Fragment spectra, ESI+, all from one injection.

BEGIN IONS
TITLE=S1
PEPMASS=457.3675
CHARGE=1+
439.3570 69 C30H47O2+ loss of H2O
317.2480 92 C21H33O2+ loss of C9H16O
251.1641 999 C15H23O3+
205.1588 113 C14H21O+
191.1795 140 C14H23+
187.1481 104 C14H19+
147.1169 82 C11H15+
145.1010 78 C11H13+
137.0597 84 C8H9O2+
135.1170 74 C10H15+
121.1014 138 C9H13+
111.0444 126 C6H7O2+
109.1017 87 C8H13+
95.0860 91 C7H11+
END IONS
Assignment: Composition C30H49O3+; not identified further. tR 14.7 min.

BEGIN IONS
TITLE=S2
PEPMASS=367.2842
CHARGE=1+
135.1168 345 C10H15+
123.1170 246 C9H15+
121.1014 399 C9H13+
111.1171 252 C8H15+
109.1015 566 C8H13+
107.0859 243 C8H11+
97.1016 697 C7H13+
95.0860 999 C7H11+
83.0861 882 C6H11+
81.0704 781 C6H9+
71.0862 259 C5H11+
69.0705 774 C5H9+
67.0549 463 C5H7+
57.0707 406 C4H9+
END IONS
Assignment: Composition C22H39O4+; not identified further. tR 15.3 min.

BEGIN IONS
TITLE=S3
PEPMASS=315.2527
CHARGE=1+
259.1902 61 C14H27O4+ from *OC(=O)CCCCCCCCC(=O)OCCCC
203.1277 999 C10H19O4+ loss of C8H16
185.1172 124 C10H17O3+ loss of C8H18O
167.1067 85 C10H15O2+ loss of C8H20O2
157.1223 141 C9H17O2+ from *CCCCC(=O)OCCCC
149.0961 133 C10H13O+ loss of C8H22O3
139.1117 925 C9H15O+ loss of C9H20O3
131.0856 41 C10H11+ loss of C8H24O4
121.1014 432 C9H13+ loss of C9H22O4
111.1171 67 C8H15+
107.0858 41 C8H11+
97.1016 54 C7H13+
97.0652 44 C6H9O+
81.0705 113 C6H9+
END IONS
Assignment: Neutral formula C18H34O4 ([M+H]+); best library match Dibutyl sebacate, SMILES CCCCOC(=O)CCCCCCCCC(=O)OCCCC. tR 15.0 min.

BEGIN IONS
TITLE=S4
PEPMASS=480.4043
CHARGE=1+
480.4044 409 precursor
144.1019 48 C7H14NO2+
121.1014 21
111.1171 33
104.1074 32
97.1016 62 C7H13+
95.0860 26
85.0290 999 C4H5O2+
83.0861 79 C6H11+
81.0705 24
69.0706 81 C5H9+
60.0816 185 C3H10N+
57.0708 24
55.0551 22
END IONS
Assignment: Composition C29H54NO4+; not identified further. Likely class: Fatty Acyls. tR 15.8 min.

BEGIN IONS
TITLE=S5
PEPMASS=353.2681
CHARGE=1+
261.2211 999 C18H29O+ loss of C3H8O3
243.2107 784 C18H27+ loss of C3H10O4
177.1637 434 C13H21+ loss of C8H16O4
173.1323 219 C13H17+ loss of C8H20O4
163.1482 259 C12H19+ loss of C9H18O4
149.1326 262 C11H17+
135.1168 356 C10H15+
121.1014 558 C9H13+
109.1015 295 C8H13+
107.0859 301 C8H11+
95.0860 481 C7H11+
93.0703 347 C7H9+
81.0705 445 C6H9+
67.0550 295 C5H7+
END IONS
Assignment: C21H37O4+; most likely C21H36O4 as [M+H]+. No structure assigned. tR 14.9 min.

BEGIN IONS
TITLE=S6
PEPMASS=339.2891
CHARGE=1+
339.2889 999 precursor
135.1169 330 C10H15+
121.1014 403 C9H13+
111.1171 225 C8H15+
109.1015 398 C8H13+
97.1016 666 C7H13+
95.0860 733 C7H11+
83.0861 762 C6H11+
81.0705 491 C6H9+
71.0862 220 C5H11+
69.0706 750 C5H9+
67.0550 297 C5H7+
57.0707 344 C4H9+
57.0343 315 C3H5O+
END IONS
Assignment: Composition C21H39O3+; not identified further. tR 16.0 min.

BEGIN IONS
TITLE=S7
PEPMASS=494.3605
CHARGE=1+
494.3602 774 precursor
365.1770 21
353.3045 76
240.0995 235 C8H19NO5P+
184.0733 381 C5H15NO4P+
181.0260 207 C5H10O5P+
125.0000 107 C2H6O4P+
104.1074 999 C5H14NO+
86.0970 323 C5H12N+
83.0862 21
60.0815 50 C3H10N+
END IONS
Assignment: C25H53NO6P+; most likely C25H52NO6P as [M+H]+. No structure assigned. Likely class: Glycerophospholipids. tR 15.3 min.

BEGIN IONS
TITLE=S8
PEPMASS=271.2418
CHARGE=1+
271.2417 999 precursor
201.1637 59 C15H21+ loss of C5H10
189.1637 98 C14H21+ loss of C6H10
187.1480 112 C14H19+ loss of C6H12
175.1481 59 C13H19+ loss of C7H12
173.1324 224 C13H17+ loss of C7H14
159.1168 128 C12H15+ loss of C8H16
145.1011 127 C11H13+ loss of C9H18
133.1012 67 C10H13+ loss of C10H18
131.0856 134 C10H11+ loss of C10H20
121.1013 65 C9H13+ loss of C11H18
119.0857 55 C9H11+ loss of C11H20
95.0860 57 C7H11+ loss of C13H20
81.0704 50 C6H9+ loss of C14H22
END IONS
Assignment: Composition C20H31+; not identified further. tR 15.8 min.

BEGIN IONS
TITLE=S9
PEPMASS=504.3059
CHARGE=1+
461.2635 999 C21H43NaO7P+ loss of C2H5N
443.2531 200 C21H41NaO6P+ loss of C2H7NO
381.2971 32
341.3047 283
195.0029 71 C3H9NaO6P+
176.9923 26 C3H7NaO5P+
164.0081 21 C2H8NNaO4P+
145.9977 33 C2H6NNaO3P+
120.9663 95
END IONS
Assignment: [M+Na]+ of LPE 18:0, C23H48NO7P; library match, given at the level the spectrum supports. tR 16.0 min.

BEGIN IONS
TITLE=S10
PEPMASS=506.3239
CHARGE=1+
365.3046 999
334.3100 257
273.2574 206
161.1325 137 C12H17+
155.0103 112 C3H8O5P+
129.0547 159 C6H9O3+
123.1170 108 C9H15+
121.1013 128 C9H13+
109.1015 158 C8H13+
95.0860 316 C7H11+
83.0861 118 C6H11+
81.0705 235 C6H9+
67.0549 108 C5H7+
62.0608 500 C2H8NO+
END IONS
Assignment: Level 3: LPE 20:2 | C25H48NO7P | [M+H]+. Double-bond position and branching are not determined. tR 15.4 min.

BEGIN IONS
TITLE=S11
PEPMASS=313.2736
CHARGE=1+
313.2733 999 precursor
257.2473 149 C16H33O2+ loss of C3H4O
123.1170 134 C9H15+ loss of C10H22O3
109.1015 308 C8H13+
97.1016 192 C7H13+
95.0860 483 C7H11+
85.1017 520 C6H13+
83.0861 326 C6H11+
81.0705 281 C6H9+
71.0862 749 C5H11+
69.0706 208 C5H9+
67.0550 143 C5H7+
57.0707 822 C4H9+
57.0343 255 C3H5O+
END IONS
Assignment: Lipid MG 16:0 (C19H38O4, [M+H-H2O]+); chains and positions are not fixed. tR 15.7 min.

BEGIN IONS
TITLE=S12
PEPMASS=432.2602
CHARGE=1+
334.3100 79
291.2679 136
273.2574 106
141.9991 999 C2H8NO2S2+
123.9887 185 C2H6NOS2+
123.1170 71 C9H15+
121.1014 74 C9H13+
110.0273 84
109.1015 127 C8H13+
98.9846 70
97.1016 69 C7H13+
95.0860 172 C7H11+
81.0704 163 C6H9+
67.0549 76
END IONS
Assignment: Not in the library, but it fragments like FA 20:2 amide of taurine offset by +15.9772 = +S -O. 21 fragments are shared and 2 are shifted. Likely C22H41NO3S2, observed as [M+H]+. The scaffold is a hypothesis. tR 14.8 min.

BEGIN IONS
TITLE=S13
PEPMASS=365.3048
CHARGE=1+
365.3038 545 precursor
123.1170 304 C9H15+
121.1016 464 C9H13+
109.1015 485 C8H13+
107.0857 209 C8H11+
97.1018 407 C7H13+
95.0860 999 C7H11+
93.0704 228 C7H9+
83.0861 689 C6H11+
81.0705 853 C6H9+
69.0706 632 C5H9+
67.0549 583 C5H7+
67.0212 362
57.0706 260 C4H9+
END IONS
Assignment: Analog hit: MG 16:1 | [M+H-H2O]+ | delta +54.0470 | +C4H6. 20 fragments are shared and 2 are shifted. That gives C23H41O3+. Treat the relationship as a lead only. tR 14.8 min.

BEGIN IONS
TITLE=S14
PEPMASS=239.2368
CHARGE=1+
123.1170 74 C9H15+ loss of C7H16O
109.1016 268 C8H13+ loss of C8H18O
97.1017 123 C7H13+ loss of C9H18O
95.0861 642 C7H11+ loss of C9H20O
89.0602 40
85.1018 448 C6H13+ loss of C10H18O
85.0654 34
83.0862 269 C6H11+ loss of C10H20O
81.0705 358 C6H9+ loss of C10H22O
71.0862 770 C5H11+ loss of C11H20O
69.0706 178 C5H9+ loss of C11H22O
67.0549 216 C5H7+ loss of C11H24O
57.0707 999 C4H9+ loss of C12H22O
55.0551 77 C4H7+ loss of C12H24O
END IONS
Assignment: Composition C16H31O+; not identified further. tR 15.9 min.

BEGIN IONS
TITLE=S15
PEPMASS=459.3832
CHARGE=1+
459.3831 83 precursor
441.3724 610 C30H49O2+ loss of H2O
423.3625 54 C30H47O+ loss of 2 H2O
329.2469 117
301.2523 56
261.1849 54 C17H25O2+ loss of C13H26O
251.1641 999 C15H23O3+
243.1746 65 C17H23O+
205.1587 90 C14H21O+
187.1481 130 C14H19+
145.1011 49 C11H13+
121.1013 50 C9H13+
109.1016 54 C8H13+
95.0860 54 C7H11+
END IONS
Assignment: Composition C30H51O3+; not identified further. tR 15.6 min.

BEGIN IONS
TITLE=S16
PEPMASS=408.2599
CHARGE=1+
310.3101 147
141.9991 999 C2H8NO2S2+
123.9887 248 C2H6NOS2+
123.1170 44 C9H15+
109.1015 94 C8H13+
97.1016 80 C7H13+
95.0860 164 C7H11+
85.1017 120 C6H13+
83.0861 70 C6H11+
81.0705 89 C6H9+
71.0862 213
69.0706 45
62.0067 48
57.0707 178
END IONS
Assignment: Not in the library, but it fragments like Tau-C18:0 (CCCCCCCCCCCCCCCCCC(=O)NCCS(=O)(=O)O) offset by +15.9772 = +S -O. 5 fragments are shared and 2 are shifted. Ion C20H42NO3S2+, neutral C20H41NO3S2. The link is tentative. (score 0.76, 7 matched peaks). tR 15.6 min.

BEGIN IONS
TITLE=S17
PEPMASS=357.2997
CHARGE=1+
265.2524 564 C18H33O+ loss of C3H8O3
247.2419 845 C18H31+ loss of C3H10O4
149.1326 513 C11H17+
135.1169 934 C10H15+
121.1014 999 C9H13+
109.1015 656 C8H13+
97.1016 569 C7H13+
95.0860 947 C7H11+
83.0861 698 C6H11+
81.0705 740 C6H9+
71.0863 456 C5H11+
69.0706 573 C5H9+
67.0550 381 C5H7+
57.0707 554 C4H9+
END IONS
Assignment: Lipid MG 18:1 (C21H40O4, [M+H]+); chains and positions are not fixed. tR 16.0 min.

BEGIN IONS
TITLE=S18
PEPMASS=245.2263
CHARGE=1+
245.2262 999 precursor
189.1637 76 C14H21+ loss of C4H8
175.1481 198 C13H19+ loss of C5H10
163.1481 157 C12H19+ loss of C6H10
161.1325 288 C12H17+ loss of C6H12
149.1325 108 C11H17+ loss of C7H12
147.1168 174 C11H15+ loss of C7H14
135.1168 91 C10H15+ loss of C8H14
133.1012 194 C10H13+ loss of C8H16
121.1013 174 C9H13+ loss of C9H16
119.0857 106 C9H11+ loss of C9H18
107.0858 103 C8H11+ loss of C10H18
95.0860 129 C7H11+ loss of C11H18
81.0705 99 C6H9+ loss of C12H20
END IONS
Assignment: Composition C18H29+; not identified further. tR 15.0 min.

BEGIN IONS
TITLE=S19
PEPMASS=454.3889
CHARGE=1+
454.3887 404 precursor
395.3154 21
293.2834 20
144.1018 36
85.0289 999 C4H5O2+
60.0815 143 C3H10N+
END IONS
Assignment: acylcarnitine; CAR 20:1; C27H51NO4; [M+H]+. The chain is known only by its carbons and double bonds. tR 15.1 min.

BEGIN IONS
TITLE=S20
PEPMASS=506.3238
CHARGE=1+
365.3047 999
334.3099 50
184.0734 40
175.1481 35
121.1014 52 C9H13+
109.1016 64 C8H13+
97.1016 72 C7H13+
96.9222 35
95.0860 170 C7H11+
83.0860 100 C6H11+
81.0705 128 C6H9+
69.0705 83 C5H9+
67.0549 74 C5H7+
57.0343 45 C3H5O+
END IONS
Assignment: LPE 20:2, C25H48NO7P, [M+H]+; lysophosphatidylethanolamine by its class-specific fragments. tR 14.8 min.

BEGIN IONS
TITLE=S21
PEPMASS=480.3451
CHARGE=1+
480.3446 654 precursor
339.2890 409
247.2421 62 C18H31+
240.0994 193 C8H19NO5P+
184.0733 360 C5H15NO4P+
181.0260 215 C5H10O5P+
125.0000 110 C2H6O4P+
121.1014 50 C9H13+
104.1074 999 C5H14NO+
97.1016 42 C7H13+
95.0860 51 C7H11+
86.0970 286 C5H12N+
83.0861 48 C6H11+
60.0816 52 C3H10N+
END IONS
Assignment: C24H51NO6P+; most likely C24H50NO6P as [M+H]+. No structure assigned. tR 14.7 min.

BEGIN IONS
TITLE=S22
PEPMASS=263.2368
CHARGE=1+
263.2367 999 precursor
245.2262 765 C18H29+ loss of H2O
165.1637 276 C12H21+ loss of C6H10O
161.1324 220 C12H17+ loss of C6H14O
151.1481 215 C11H19+ loss of C7H12O
135.1168 176 C10H15+ loss of C8H16O
133.1012 244 C10H13+ loss of C8H18O
123.1170 325 C9H15+ loss of C9H16O
121.1013 230 C9H13+ loss of C9H18O
109.1015 588 C8H13+ loss of C10H18O
95.0859 818 C7H11+ loss of C11H20O
83.0861 199 C6H11+ loss of C12H20O
81.0704 718 C6H9+ loss of C12H22O
67.0549 365 C5H7+ loss of C13H24O
END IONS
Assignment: Composition C18H31O+; not identified further. Likely class: Fatty Acyls. tR 15.0 min.

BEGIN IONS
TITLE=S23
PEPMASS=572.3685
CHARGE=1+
513.2950 999 C25H47NaO7P+ loss of C3H9N
469.2686 32
389.3022 22
367.3204 273
146.9818 634 C2H5NaO4P+
104.1074 864 C5H14NO+
86.0970 255 C5H12N+
67.0556 24
END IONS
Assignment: C28H56NNaO7P+; most likely C28H56NO7P as [M+Na]+. No structure assigned. tR 16.0 min.

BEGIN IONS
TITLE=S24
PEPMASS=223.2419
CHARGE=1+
164.9204 114
149.0233 57
125.1326 71 C9H17+ loss of C7H14
111.1171 407 C8H15+ loss of C8H16
97.1016 989 C7H13+ loss of C9H18
95.0859 32
85.1017 120 C6H13+ loss of C10H18
83.0861 819 C6H11+ loss of C10H20
81.0704 47 C6H9+ loss of C10H22
71.0862 260 C5H11+ loss of C11H20
69.0705 999 C5H9+ loss of C11H22
67.0581 37
57.0706 358 C4H9+ loss of C12H22
55.0550 241 C4H7+ loss of C12H24
END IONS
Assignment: Composition C16H31+; not identified further. tR 15.5 min.

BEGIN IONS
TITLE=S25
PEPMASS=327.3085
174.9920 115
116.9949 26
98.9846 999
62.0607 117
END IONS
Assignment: Unassigned. tR 15.5 min.

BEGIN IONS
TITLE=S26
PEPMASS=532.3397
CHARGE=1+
391.3203 999
133.0649 64 C9H9O+
123.1170 75 C9H15+
121.1014 119 C9H13+
120.0891 157
119.0858 521 C9H11+
109.1015 147 C8H13+
107.0860 79 C8H11+
95.0860 241 C7H11+
93.0704 74 C7H9+
83.0861 118 C6H11+
81.0705 243 C6H9+
69.0705 117 C5H9+
67.0549 125 C5H7+
END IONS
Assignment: Lipid: LPE 22:3 (C27H50NO7P, [M+H]+). tR 15.4 min.

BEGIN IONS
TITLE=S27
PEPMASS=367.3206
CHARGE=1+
367.3202 999 precursor
135.1168 276 C10H15+
121.1014 310 C9H13+
109.1015 426 C8H13+
97.1016 634 C7H13+
95.0860 767 C7H11+
83.0861 815 C6H11+
81.0704 544 C6H9+
71.0861 322 C5H11+
69.0705 812 C5H9+
67.0549 294 C5H7+
57.0707 416 C4H9+
57.0343 297 C3H5O+
55.0550 251 C4H7+
END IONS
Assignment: Composition C23H43O3+; not identified further. tR 14.9 min.

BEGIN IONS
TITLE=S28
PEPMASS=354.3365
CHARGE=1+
354.3364 999 precursor
336.3259 467 C22H42NO+ loss of H2O
324.3260 299 C21H42NO+ loss of CH2O
318.3153 158 C22H40N+ loss of 2 H2O
285.0094 128
109.1014 102 C8H13+
97.1016 107 C7H13+
95.0861 164 C7H11+
91.0579 169
90.0555 193 C3H8NO2+
83.0860 118 C6H11+
81.0704 134 C6H9+
67.0549 110 C5H7+
60.0452 179 C2H6NO+
END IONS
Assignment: C22H44NO2+; most likely C22H43NO2 as [M+H]+. No structure assigned. tR 15.3 min.

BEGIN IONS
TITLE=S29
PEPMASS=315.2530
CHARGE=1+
203.1277 291 C10H19O4+ loss of C8H16
139.1117 281 C9H15O+ loss of C9H20O3
121.1014 135 C9H13+ loss of C9H22O4
111.1172 443 C8H15+
97.1016 999 C7H13+
93.0551 230 C3H9O3+
85.1017 160 C6H13+
83.0861 768 C6H11+
75.0447 470 C3H7O2+
71.0862 286 C5H11+
69.0705 763 C5H9+
57.0707 347 C4H9+
57.0343 345 C3H5O+
55.0550 163 C4H7+
END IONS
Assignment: Composition C18H35O4+; not identified further. tR 15.6 min.

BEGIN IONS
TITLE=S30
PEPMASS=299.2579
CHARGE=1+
245.2268 410 C18H29+ loss of 3 H2O
161.1326 228 C12H17+ loss of C6H18O3
149.1325 215 C11H17+ loss of C7H18O3
147.1167 289 C11H15+ loss of C7H20O3
123.1170 277 C9H15+ loss of C9H20O3
111.1173 448 C8H15+ loss of C10H20O3
109.1015 463 C8H13+ loss of C10H22O3
97.1016 999 C7H13+
95.0860 539 C7H11+
83.0861 799 C6H11+
81.0705 559 C6H9+
71.0861 356 C5H11+
69.0706 737 C5H9+
57.0707 457 C4H9+
END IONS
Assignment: Composition C18H35O3+; not identified further. tR 14.9 min.

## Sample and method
Study organism: Bathymodiolus antarcticus|1684310
Instrument: Q Exactive
Preparation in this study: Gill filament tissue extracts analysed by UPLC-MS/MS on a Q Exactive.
Material: gill filament
Study: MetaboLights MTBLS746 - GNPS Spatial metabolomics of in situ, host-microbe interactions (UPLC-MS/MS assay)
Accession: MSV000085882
